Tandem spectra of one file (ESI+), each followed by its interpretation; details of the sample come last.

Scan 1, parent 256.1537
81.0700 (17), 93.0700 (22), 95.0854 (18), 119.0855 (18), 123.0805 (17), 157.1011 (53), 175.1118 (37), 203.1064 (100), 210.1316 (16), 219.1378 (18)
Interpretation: Best ion formula, uncertain: C13H22NO4+. Eluted at 2.9 min.
Peak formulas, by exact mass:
81.0700 = C6H9+
93.0700 = C7H9+
95.0854 = C7H11+
119.0855 = C9H11+
123.0805 = C8H11O+
157.1011 = C12H13+ (CH9NO4 lost)
175.1118 = C12H15O+ (CH7NO3 lost)
203.1064 = C13H15O2+ (2 H2O + NH3 lost)

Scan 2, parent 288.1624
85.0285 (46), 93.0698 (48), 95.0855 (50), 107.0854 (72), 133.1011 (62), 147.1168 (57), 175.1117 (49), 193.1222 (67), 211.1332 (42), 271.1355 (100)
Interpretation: Precursor ion composition C14H26NO3S+; no structure assigned. Eluted at 3.2 min.
Peak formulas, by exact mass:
85.0285 = C4H5O2+
93.0698 = C7H9+
95.0855 = C7H11+
107.0854 = C8H11+
133.1011 = C10H13+
147.1168 = C11H15+
175.1117 = C12H15O+
193.1222 = C12H17O2+ (C2H9NOS lost)
211.1332 = C12H19O3+ (C2H7NS lost)
271.1355 = C14H23O3S+ (NH3 lost)

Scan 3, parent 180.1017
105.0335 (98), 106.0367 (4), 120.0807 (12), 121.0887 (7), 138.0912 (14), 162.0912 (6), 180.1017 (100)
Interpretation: C10H14NO2+; most likely C10H13NO2 as [M+H]+. No structure assigned. Eluted at 3.6 min.
Peak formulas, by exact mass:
105.0335 = C7H5O+ (C3H9NO lost)
120.0807 = C8H10N+ (C2H4O2 lost)
138.0912 = C8H12NO+ (C2H2O lost)
162.0912 = C10H12NO+ (H2O lost)
180.1017 = C10H14NO2+ precursor
Structure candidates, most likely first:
0.06 Benzoylacetone, CC(=O)CC(=O)c1ccccc1 as [M+NH4]+
0.05 N-(3-hydroxypropyl)benzamide, O=C(NCCCO)c1ccccc1 as [M+H]+
0.03 N-(2-hydroxypropyl)benzamide, CC(O)CN=C(O)c1ccccc1 as [M+H]+
0.86 something else

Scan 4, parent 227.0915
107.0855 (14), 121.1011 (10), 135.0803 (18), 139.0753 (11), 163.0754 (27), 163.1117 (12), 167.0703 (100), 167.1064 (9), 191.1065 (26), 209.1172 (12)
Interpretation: C11H15O5+; most likely C11H14O5 as [M+H]+. No structure assigned. Eluted at 2.7 min.
Peak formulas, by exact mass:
107.0855 = C8H11+
121.1011 = C9H13+
135.0803 = C9H11O+ (C2H4O4 lost)
139.0753 = C8H11O2+ (C3H4O3 lost)
163.0754 = C10H11O2+ (CH2O2 + H2O lost)
167.0703 = C9H11O3+ (C2H4O2 lost)
Structure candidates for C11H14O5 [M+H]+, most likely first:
0.28 O=C1CC2CCCC3CC4OOC23C(O1)O4
0.04 3-(3-methylfuran-2,5-diyl)-dipropionic acid, Cc1cc(CCC(=O)O)oc1CCC(=O)O
0.68 something else

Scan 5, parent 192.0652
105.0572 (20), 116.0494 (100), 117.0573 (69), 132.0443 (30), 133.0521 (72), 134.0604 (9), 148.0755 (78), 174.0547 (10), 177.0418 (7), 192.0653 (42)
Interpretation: The ion is C10H10NO3+. Likely class: Indoles and derivatives. Eluted at 3.3 min.
Peak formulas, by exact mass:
105.0572 = C7H7N+•
116.0494 = C8H6N+ (C2H4O3 lost)
117.0573 = C8H7N+•
132.0443 = C8H6NO+ (C2H4O2 lost)
133.0521 = C8H7NO+•
134.0604 = C8H8NO+ (C2H2O2 lost)
148.0755 = C9H10NO+ (CO2 lost)
174.0547 = C10H8NO2+ (H2O lost)
192.0653 = C10H10NO3+ precursor

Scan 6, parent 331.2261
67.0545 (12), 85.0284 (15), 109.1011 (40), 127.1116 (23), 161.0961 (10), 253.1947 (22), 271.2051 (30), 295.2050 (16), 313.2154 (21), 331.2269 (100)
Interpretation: The ion is C21H31O3+. Eluted at 3.6 min.
Peak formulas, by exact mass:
67.0545 = C5H7+
85.0284 = C4H5O2+
109.1011 = C8H13+
127.1116 = C8H15O+
161.0961 = C11H13O+
253.1947 = C19H25+ (C2H6O3 lost)
271.2051 = C19H27O+ (C2H4O2 lost)
295.2050 = C21H27O+ (2 H2O lost)
313.2154 = C21H29O2+ (H2O lost)
331.2269 = C21H31O3+ precursor

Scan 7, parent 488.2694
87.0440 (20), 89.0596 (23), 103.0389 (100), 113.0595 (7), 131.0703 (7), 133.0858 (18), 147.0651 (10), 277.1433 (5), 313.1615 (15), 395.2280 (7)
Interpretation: C20H42NO12+; most likely C20H38O12 as [M+NH4]+. No structure assigned. Likely class: Carboxylic acids and derivatives. Eluted at 3.0 min.
Peak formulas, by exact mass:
87.0440 = C4H7O2+
89.0596 = C4H9O2+
103.0389 = C4H7O3+
113.0595 = C6H9O2+
131.0703 = C6H11O3+
133.0858 = C6H13O3+
147.0651 = C6H11O4+
395.2280 = C18H35O9+ (C2H7NO3 lost)
Structure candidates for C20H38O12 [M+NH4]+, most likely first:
0.24 COC(=O)CCOCCOCCOCCOCCOCCOCCOCCOCC(=O)O
0.17 CC(=O)OCCOCCOCCOCCOCCOCCOCCOCCOCC(=O)O
0.03 O=CCOCCOCCOCCOCCOCCOCCOCCOCCOCC(=O)O (in silico)
0.56 something else

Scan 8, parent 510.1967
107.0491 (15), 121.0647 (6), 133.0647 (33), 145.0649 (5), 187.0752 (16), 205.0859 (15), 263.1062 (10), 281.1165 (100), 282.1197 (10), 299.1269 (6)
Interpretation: C24H32NO11+; most likely C24H28O11 as [M+NH4]+. No structure assigned. Likely class: Lignan glycosides. Eluted at 2.8 min.
Peak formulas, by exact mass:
107.0491 = C7H7O+
121.0647 = C8H9O+
133.0647 = C9H9O+
145.0649 = C10H9O+
187.0752 = C12H11O2+
205.0859 = C12H13O3+
263.1062 = C18H15O2+
281.1165 = C18H17O3+
299.1269 = C18H19O4+

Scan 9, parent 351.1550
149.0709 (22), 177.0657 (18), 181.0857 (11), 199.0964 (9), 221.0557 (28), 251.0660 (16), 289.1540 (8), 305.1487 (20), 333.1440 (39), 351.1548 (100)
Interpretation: The ion is C17H23N2O6+. Eluted at 3.0 min.
Peak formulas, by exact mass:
149.0709 = C8H9N2O+
177.0657 = C9H9N2O2+
181.0857 = C10H13O3+
199.0964 = C10H15O4+
221.0557 = C10H9N2O4+
251.0660 = C11H11N2O5+
289.1540 = C16H21N2O3+ (CH2O3 lost)
305.1487 = C16H21N2O4+ (CH2O2 lost)
333.1440 = C17H21N2O5+ (H2O lost)
351.1548 = C17H23N2O6+ precursor

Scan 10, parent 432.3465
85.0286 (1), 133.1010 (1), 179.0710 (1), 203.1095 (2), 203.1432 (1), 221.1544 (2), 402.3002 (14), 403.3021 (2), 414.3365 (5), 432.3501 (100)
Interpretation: Unknown. Eluted at 3.2 min.

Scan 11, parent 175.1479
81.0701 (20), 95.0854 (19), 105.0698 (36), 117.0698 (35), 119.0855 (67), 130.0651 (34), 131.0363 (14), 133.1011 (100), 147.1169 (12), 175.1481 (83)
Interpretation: The ion is C13H19+. Eluted at 2.9 min.
Peak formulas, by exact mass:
81.0701 = C6H9+ (C7H10 lost)
95.0854 = C7H11+ (C6H8 lost)
105.0698 = C8H9+ (C5H10 lost)
117.0698 = C9H9+ (C4H10 lost)
119.0855 = C9H11+ (C4H8 lost)
133.1011 = C10H13+ (C3H6 lost)
147.1169 = C11H15+ (C2H4 lost)
175.1481 = C13H19+ precursor

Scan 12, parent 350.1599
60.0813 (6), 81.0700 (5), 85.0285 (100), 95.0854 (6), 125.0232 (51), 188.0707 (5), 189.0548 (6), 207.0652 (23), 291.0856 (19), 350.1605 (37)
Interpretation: The ion is C18H24NO6+. Eluted at 3.5 min.
Peak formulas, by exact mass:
60.0813 = C3H10N+
81.0700 = C6H9+
85.0285 = C4H5O2+
95.0854 = C7H11+
125.0232 = C6H5O3+
188.0707 = C11H10NO2+
189.0548 = C11H9O3+
207.0652 = C11H11O4+
291.0856 = C15H15O6+ (C3H9N lost)
350.1605 = C18H24NO6+ precursor

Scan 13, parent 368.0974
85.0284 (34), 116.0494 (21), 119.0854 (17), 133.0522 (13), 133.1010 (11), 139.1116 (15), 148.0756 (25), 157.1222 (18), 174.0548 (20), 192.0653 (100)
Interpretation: The ion is C16H18NO9+. Likely class: Organooxygen compounds. Eluted at 3.3 min.
Peak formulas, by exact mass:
85.0284 = C4H5O2+
116.0494 = C8H6N+
119.0854 = C9H11+
133.0522 = C8H7NO+•
133.1010 = C10H13+
148.0756 = C9H10NO+
174.0548 = C10H8NO2+
192.0653 = C10H10NO3+

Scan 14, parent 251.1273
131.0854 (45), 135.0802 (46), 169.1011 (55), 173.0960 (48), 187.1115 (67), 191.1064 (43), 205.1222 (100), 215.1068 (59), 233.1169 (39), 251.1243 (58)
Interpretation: Unassigned. Eluted at 3.4 min.

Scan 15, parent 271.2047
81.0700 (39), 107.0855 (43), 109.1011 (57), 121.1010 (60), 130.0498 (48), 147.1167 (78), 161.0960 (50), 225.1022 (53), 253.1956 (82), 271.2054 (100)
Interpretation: The ion is C19H27O+. Possibly formed in the source. Eluted at 3.5 min.
Peak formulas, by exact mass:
81.0700 = C6H9+
107.0855 = C8H11+
109.1011 = C8H13+
121.1010 = C9H13+
147.1167 = C11H15+
161.0960 = C11H13O+
253.1956 = C19H25+ (H2O lost)
271.2054 = C19H27O+ precursor

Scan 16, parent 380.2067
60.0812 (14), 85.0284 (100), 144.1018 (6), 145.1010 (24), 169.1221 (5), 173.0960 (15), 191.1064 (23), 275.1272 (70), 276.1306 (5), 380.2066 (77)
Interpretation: C20H30NO6+; most likely C20H29NO6 as [M+H]+. No structure assigned. Eluted at 3.3 min.
Peak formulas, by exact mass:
60.0812 = C3H10N+
85.0284 = C4H5O2+
144.1018 = C7H14NO2+
145.1010 = C11H13+
169.1221 = C10H17O2+
173.0960 = C12H13O+
191.1064 = C12H15O2+
275.1272 = C16H19O4+
380.2066 = C20H30NO6+ precursor
Structure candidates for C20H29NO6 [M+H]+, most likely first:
0.12 CC(Cc1ccc(C(C)C(=O)O)cc1)C(=O)OC(CC(=O)[O-])C[N+](C)(C)C (in silico)
0.06 CC(Cc1ccc(C(C)C(=O)OC(CC(=O)[O-])C[N+](C)(C)C)cc1)C(=O)O (in silico)
0.82 something else

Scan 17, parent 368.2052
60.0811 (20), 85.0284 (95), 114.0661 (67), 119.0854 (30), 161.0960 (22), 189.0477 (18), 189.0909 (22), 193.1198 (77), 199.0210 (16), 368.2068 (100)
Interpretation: The ion is C19H30NO6+. Likely class: Fatty Acyls. Eluted at 3.2 min.
Peak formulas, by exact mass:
60.0811 = C3H10N+
85.0284 = C4H5O2+
119.0854 = C9H11+
161.0960 = C11H13O+
189.0909 = C12H13O2+
368.2068 = C19H30NO6+ precursor

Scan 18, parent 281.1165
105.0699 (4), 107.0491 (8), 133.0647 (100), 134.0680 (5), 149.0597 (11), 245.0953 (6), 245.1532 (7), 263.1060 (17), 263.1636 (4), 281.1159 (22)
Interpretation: The ion is C18H17O3+. Likely class: Furanoid lignans. Eluted at 3.5 min.
Peak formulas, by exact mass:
105.0699 = C8H9+
107.0491 = C7H7O+
133.0647 = C9H9O+
149.0597 = C9H9O2+
245.0953 = C18H13O+ (2 H2O lost)
263.1060 = C18H15O2+ (H2O lost)
281.1159 = C18H17O3+ precursor

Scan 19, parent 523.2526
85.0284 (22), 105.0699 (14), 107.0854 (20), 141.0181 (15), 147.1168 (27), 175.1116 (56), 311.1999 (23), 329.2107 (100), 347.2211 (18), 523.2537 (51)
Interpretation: C27H39O10+; most likely C27H38O10 as [M+H]+. No structure assigned. Likely class: Steroids and steroid derivatives. Eluted at 3.4 min.
Peak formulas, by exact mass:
85.0284 = C4H5O2+
105.0699 = C8H9+
107.0854 = C8H11+
141.0181 = C6H5O4+
147.1168 = C11H15+
175.1116 = C12H15O+
311.1999 = C21H27O2+
329.2107 = C21H29O3+
347.2211 = C21H31O4+
523.2537 = C27H39O10+ precursor

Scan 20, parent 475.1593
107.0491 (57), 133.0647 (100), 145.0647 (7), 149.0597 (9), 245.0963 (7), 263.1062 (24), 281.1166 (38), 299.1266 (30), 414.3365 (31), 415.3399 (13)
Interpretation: C24H27O10+; most likely C24H26O10 as [M+H]+. No structure assigned. Likely class: Lignan glycosides. Eluted at 3.5 min.
Peak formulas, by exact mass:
107.0491 = C7H7O+
133.0647 = C9H9O+
145.0647 = C10H9O+
149.0597 = C9H9O2+
245.0963 = C18H13O+
263.1062 = C18H15O2+
281.1166 = C18H17O3+
299.1266 = C18H19O4+
Structure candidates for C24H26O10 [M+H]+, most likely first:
0.36 Enterolactone 3''-glucuronide, O=C1OCC(Cc2cccc(OC3OC(C(=O)O)C(O)C(O)C3O)c2)C1Cc1cccc(O)c1
0.32 Enterolactone 3'-glucuronide, O=C1OCC(Cc2cccc(O)c2)C1Cc1cccc(OC2OC(C(=O)O)C(O)C(O)C2O)c1
0.32 something else

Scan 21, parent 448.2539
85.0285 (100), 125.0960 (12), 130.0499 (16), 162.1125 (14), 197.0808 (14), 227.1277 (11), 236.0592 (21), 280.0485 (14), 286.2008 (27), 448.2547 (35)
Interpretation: The ion is C21H38NO9+. Eluted at 3.0 min.
Peak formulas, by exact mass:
85.0285 = C4H5O2+
125.0960 = C8H13O+
130.0499 = C5H8NO3+
162.1125 = C7H16NO3+
197.0808 = C10H13O4+
227.1277 = C12H19O4+
286.2008 = C15H28NO4+
448.2547 = C21H38NO9+ precursor

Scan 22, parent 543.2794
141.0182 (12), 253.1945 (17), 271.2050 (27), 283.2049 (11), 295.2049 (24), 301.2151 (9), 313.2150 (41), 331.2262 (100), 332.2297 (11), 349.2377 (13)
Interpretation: C27H43O11+; most likely C27H42O11 as [M+H]+. No structure assigned. Likely class: Steroids and steroid derivatives. Eluted at 3.6 min.
Peak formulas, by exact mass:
141.0182 = C6H5O4+
253.1945 = C19H25+
271.2050 = C19H27O+
283.2049 = C20H27O+
295.2049 = C21H27O+
301.2151 = C20H29O2+
313.2150 = C21H29O2+
331.2262 = C21H31O3+
349.2377 = C21H33O4+
Structure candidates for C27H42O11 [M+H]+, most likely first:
0.16 CC12CCC(OC3OC(C(=O)O)C(O)C(O)C3O)CC1CCC1C2C(=O)CC2(C)C1CCC2(O)C(O)CO
0.07 Cortolone-3-glucuronide, CC12CC(OC3OC(C(=O)O)C(O)C(O)C3O)CCC1CCC1C2C(=O)CC2(C)C1CCC2(O)C(O)CO
0.04 CC12CCC(O)CC1CCC1C2C(O)CC2(C)C1CCC2(O)C(=O)COC1OC(C(=O)O)C(O)C(O)C1O
0.73 something else

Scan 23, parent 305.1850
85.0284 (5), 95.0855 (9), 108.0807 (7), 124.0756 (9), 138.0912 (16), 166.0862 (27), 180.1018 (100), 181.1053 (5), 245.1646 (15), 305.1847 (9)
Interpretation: The ion is C17H25N2O3+. Eluted at 3.3 min.
Peak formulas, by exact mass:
85.0284 = C4H5O2+
95.0855 = C7H11+
108.0807 = C7H10N+
124.0756 = C7H10NO+
138.0912 = C8H12NO+
166.0862 = C9H12NO2+
180.1018 = C10H14NO2+
245.1646 = C15H21N2O+ (C2H4O2 lost)
305.1847 = C17H25N2O3+ precursor

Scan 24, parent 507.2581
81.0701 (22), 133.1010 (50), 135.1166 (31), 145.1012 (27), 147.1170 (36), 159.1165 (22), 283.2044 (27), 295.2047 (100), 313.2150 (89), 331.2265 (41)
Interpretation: The ion is best explained as C27H39O9+. Eluted at 3.6 min.
Peak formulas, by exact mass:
81.0701 = C6H9+
133.1010 = C10H13+
135.1166 = C10H15+
145.1012 = C11H13+
147.1170 = C11H15+
159.1165 = C12H15+
283.2044 = C20H27O+
295.2047 = C21H27O+
313.2150 = C21H29O2+
331.2265 = C21H31O3+

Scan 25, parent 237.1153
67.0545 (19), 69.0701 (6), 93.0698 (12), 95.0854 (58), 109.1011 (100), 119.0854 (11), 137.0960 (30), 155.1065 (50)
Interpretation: C10H21O4S+; most likely C10H20O4S as [M+H]+. No structure assigned. Likely class: Hydroxy acids and derivatives. Eluted at 3.0 min.
Peak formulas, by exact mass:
67.0545 = C5H7+
69.0701 = C5H9+
93.0698 = C7H9+
95.0854 = C7H11+
109.1011 = C8H13+
119.0854 = C9H11+
137.0960 = C9H13O+
155.1065 = C9H15O2+ (CH6O2S lost)
Structure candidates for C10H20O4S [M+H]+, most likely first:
0.07 C[S+]([O-])CCCCCCC(O)CC(=O)O (in silico)
0.04 C[S+]([O-])CCCCCC(O)CCC(=O)O (in silico)
0.89 something else

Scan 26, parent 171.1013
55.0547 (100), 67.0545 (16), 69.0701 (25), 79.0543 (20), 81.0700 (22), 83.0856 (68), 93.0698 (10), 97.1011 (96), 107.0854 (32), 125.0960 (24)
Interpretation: The ion is C9H15O3+. Likely class: Lactones. Eluted at 3.2 min.
Peak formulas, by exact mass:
55.0547 = C4H7+
67.0545 = C5H7+
69.0701 = C5H9+
79.0543 = C6H7+ (C3H8O3 lost)
81.0700 = C6H9+ (C3H6O3 lost)
83.0856 = C6H11+ (C3H4O3 lost)
93.0698 = C7H9+ (C2H6O3 lost)
97.1011 = C7H13+ (C2H2O3 lost)
107.0854 = C8H11+ (CH2O2 + H2O lost)
125.0960 = C8H13O+ (CH2O2 lost)

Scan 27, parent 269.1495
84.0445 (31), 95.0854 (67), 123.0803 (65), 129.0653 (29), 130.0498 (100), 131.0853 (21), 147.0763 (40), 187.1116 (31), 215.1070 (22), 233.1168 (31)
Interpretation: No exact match. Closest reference: FA 10:2 amide of glutamine ([M+H]+ 297.1809), shifted by -28.0313 (-C2H4). Likely C13H20N2O4, observed as [M+H]+. The link is tentative. Eluted at 2.8 min.
Peak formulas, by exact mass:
84.0445 = C4H6NO+
95.0854 = C7H11+
123.0803 = C8H11O+
129.0653 = C5H9N2O2+
130.0498 = C5H8NO3+
131.0853 = C10H11+
147.0763 = C5H11N2O3+

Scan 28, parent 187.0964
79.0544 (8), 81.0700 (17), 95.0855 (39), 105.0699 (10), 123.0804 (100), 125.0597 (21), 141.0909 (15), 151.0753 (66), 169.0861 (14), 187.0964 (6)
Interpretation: The ion is C9H15O4+. Eluted at 2.8 min.
Peak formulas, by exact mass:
79.0544 = C6H7+
81.0700 = C6H9+
95.0855 = C7H11+ (C2H4O4 lost)
105.0699 = C8H9+ (CH6O4 lost)
123.0804 = C8H11O+ (CH2O2 + H2O lost)
125.0597 = C7H9O2+ (C2H6O2 lost)
141.0909 = C8H13O2+ (CH2O2 lost)
151.0753 = C9H11O2+ (2 H2O lost)
169.0861 = C9H13O3+ (H2O lost)
187.0964 = C9H15O4+ precursor

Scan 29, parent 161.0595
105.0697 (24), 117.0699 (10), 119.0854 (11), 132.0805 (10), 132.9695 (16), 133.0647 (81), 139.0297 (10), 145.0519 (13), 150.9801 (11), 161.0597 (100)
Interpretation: The ion is C10H9O2+. Eluted at 3.2 min.
Peak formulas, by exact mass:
105.0697 = C8H9+ (C2O2 lost)
117.0699 = C9H9+ (CO2 lost)
133.0647 = C9H9O+ (CO lost)
161.0597 = C10H9O2+ precursor
Structure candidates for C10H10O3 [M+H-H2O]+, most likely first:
0.27 4-Methoxycinnamic acid, COc1ccc(C=CC(=O)O)cc1
0.04 Methyl 4-hydroxycinnamate, COC(=O)C=Cc1ccc(O)cc1
0.69 something else

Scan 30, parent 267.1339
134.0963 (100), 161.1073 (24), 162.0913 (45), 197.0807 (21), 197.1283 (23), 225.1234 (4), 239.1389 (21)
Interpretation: C13H19N2O4+; most likely C13H18N2O4 as [M+H]+. No structure assigned. Likely class: Carboxylic acids and derivatives. Eluted at 2.9 min.
Peak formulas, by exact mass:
134.0963 = C9H12N+
161.1073 = C10H13N2+
162.0913 = C10H12NO+
197.0807 = C10H13O4+ (C3H6N2 lost)
197.1283 = C10H17N2O2+ (C3H2O2 lost)
225.1234 = C11H17N2O3+ (C2H2O lost)
239.1389 = C12H19N2O3+ (CO lost)
Structure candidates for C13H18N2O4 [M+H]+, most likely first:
0.19 CC(=O)NC(CCCCn1cccc1C=O)C(=O)O (in silico)
0.81 something else

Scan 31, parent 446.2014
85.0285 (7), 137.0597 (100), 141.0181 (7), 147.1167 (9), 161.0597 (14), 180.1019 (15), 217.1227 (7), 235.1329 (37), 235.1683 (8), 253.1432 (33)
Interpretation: C20H32NO10+; most likely C20H28O10 as [M+NH4]+. No structure assigned. Eluted at 3.5 min.
Peak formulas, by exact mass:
85.0285 = C4H5O2+
137.0597 = C8H9O2+
141.0181 = C6H5O4+
147.1167 = C11H15+
161.0597 = C10H9O2+
180.1019 = C10H14NO2+
217.1227 = C14H17O2+
235.1329 = C14H19O3+
235.1683 = C15H23O2+
253.1432 = C14H21O4+

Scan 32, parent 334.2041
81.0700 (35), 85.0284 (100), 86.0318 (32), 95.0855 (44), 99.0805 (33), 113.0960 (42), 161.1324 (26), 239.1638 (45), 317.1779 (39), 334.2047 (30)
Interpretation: Precursor ion composition C16H32NO4S+; no structure assigned. Eluted at 3.4 min.
Peak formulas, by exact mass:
81.0700 = C6H9+
85.0284 = C4H5O2+
95.0855 = C7H11+
99.0805 = C6H11O+
113.0960 = C7H13O+
161.1324 = C12H17+
239.1638 = C14H23O3+ (C2H9NOS lost)
317.1779 = C16H29O4S+ (NH3 lost)
334.2047 = C16H32NO4S+ precursor

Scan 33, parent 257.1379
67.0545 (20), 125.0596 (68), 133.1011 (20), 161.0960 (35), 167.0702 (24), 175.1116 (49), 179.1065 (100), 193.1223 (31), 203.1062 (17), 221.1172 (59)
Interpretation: The ion is C13H21O5+. Possibly formed in the source. Eluted at 3.3 min.
Peak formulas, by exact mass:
67.0545 = C5H7+
125.0596 = C7H9O2+
133.1011 = C10H13+
161.0960 = C11H13O+ (C2H8O4 lost)
167.0702 = C9H11O3+ (C4H10O2 lost)
175.1116 = C12H15O+ (CH6O4 lost)
179.1065 = C11H15O2+ (C2H6O3 lost)
193.1223 = C12H17O2+ (CH2O2 + H2O lost)
203.1062 = C13H15O2+ (3 H2O lost)
221.1172 = C13H17O3+ (2 H2O lost)

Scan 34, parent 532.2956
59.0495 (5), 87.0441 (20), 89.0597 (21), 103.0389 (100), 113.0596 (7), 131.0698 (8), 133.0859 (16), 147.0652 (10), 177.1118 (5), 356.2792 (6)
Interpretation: C22H46NO13+; most likely C22H42O13 as [M+NH4]+. No structure assigned. Likely class: Carboxylic acids and derivatives. Eluted at 3.1 min.
Peak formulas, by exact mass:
59.0495 = C3H7O+
87.0441 = C4H7O2+
89.0597 = C4H9O2+
103.0389 = C4H7O3+
113.0596 = C6H9O2+
131.0698 = C6H11O3+
133.0859 = C6H13O3+
147.0652 = C6H11O4+
177.1118 = C8H17O4+
356.2792 = C20H38NO4+
Structure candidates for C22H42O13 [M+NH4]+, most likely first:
0.21 COC(=O)CCOCCOCCOCCOCCOCCOCCOCCOCCOCC(=O)O
0.18 O=CCOCCOCCOCCOCCOCCOCCOCCOCCOCCOCC(=O)O
0.06 COC(=O)COCCOCCOCCOCCOCCOCCOCCOCCOCC(=O)OC
0.06 CC(=O)OCCOCCOCCOCCOCCOCCOCCOCCOCCOCC(=O)O
0.49 something else

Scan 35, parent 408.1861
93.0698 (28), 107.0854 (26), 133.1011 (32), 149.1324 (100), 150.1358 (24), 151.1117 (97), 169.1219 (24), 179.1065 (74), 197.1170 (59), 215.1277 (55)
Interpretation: C17H30NO10+; most likely C17H26O10 as [M+NH4]+. No structure assigned. Eluted at 3.3 min.
Peak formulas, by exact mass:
93.0698 = C7H9+
107.0854 = C8H11+
133.1011 = C10H13+
149.1324 = C11H17+
151.1117 = C10H15O+
169.1219 = C10H17O2+
179.1065 = C11H15O2+
197.1170 = C11H17O3+
215.1277 = C11H19O4+

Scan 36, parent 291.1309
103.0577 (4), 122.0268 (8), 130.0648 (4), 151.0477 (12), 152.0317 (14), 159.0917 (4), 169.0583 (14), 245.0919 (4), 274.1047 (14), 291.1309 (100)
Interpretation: C13H20N2NaO4+; most likely C13H20N2O4 as [M+Na]+. No structure assigned. Eluted at 2.8 min.
Peak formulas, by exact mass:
130.0648 = C9H8N+
151.0477 = C5H8N2NaO2+
152.0317 = C5H7NNaO3+
159.0917 = C10H11N2+
169.0583 = C5H10N2NaO3+
274.1047 = C13H17NNaO4+ (NH3 lost)
291.1309 = C13H20N2NaO4+ precursor

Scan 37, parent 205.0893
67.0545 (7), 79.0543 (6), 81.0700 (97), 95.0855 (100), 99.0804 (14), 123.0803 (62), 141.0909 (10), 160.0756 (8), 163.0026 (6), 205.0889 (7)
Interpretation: Best ion formula, uncertain: C9H17O3S+. Eluted at 2.8 min.
Peak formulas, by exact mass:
67.0545 = C5H7+
79.0543 = C6H7+
81.0700 = C6H9+
95.0855 = C7H11+
99.0804 = C6H11O+
123.0803 = C8H11O+ (CH6O2S lost)
141.0909 = C8H13O2+ (CH4OS lost)
205.0889 = C9H17O3S+ precursor

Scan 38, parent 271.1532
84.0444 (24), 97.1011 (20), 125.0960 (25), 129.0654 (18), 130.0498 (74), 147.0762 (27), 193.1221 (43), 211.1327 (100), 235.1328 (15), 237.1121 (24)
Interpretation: The ion is C14H23O5+. This ion alone may not settle the call. Eluted at 3.3 min.
Peak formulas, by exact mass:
97.1011 = C7H13+
125.0960 = C8H13O+
193.1221 = C12H17O2+ (C2H6O3 lost)
211.1327 = C12H19O3+ (C2H4O2 lost)
235.1328 = C14H19O3+ (2 H2O lost)
237.1121 = C13H17O4+ (CH6O lost)

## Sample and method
Species: Homo sapiens
Instrument: Q Exactive
Study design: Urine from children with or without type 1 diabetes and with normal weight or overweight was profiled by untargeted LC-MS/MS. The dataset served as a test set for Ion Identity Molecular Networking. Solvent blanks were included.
Material: urine
Method: C18 RP-UHPLC, positive mode, Q Exactive
Study: IIN - Seed Urine Data
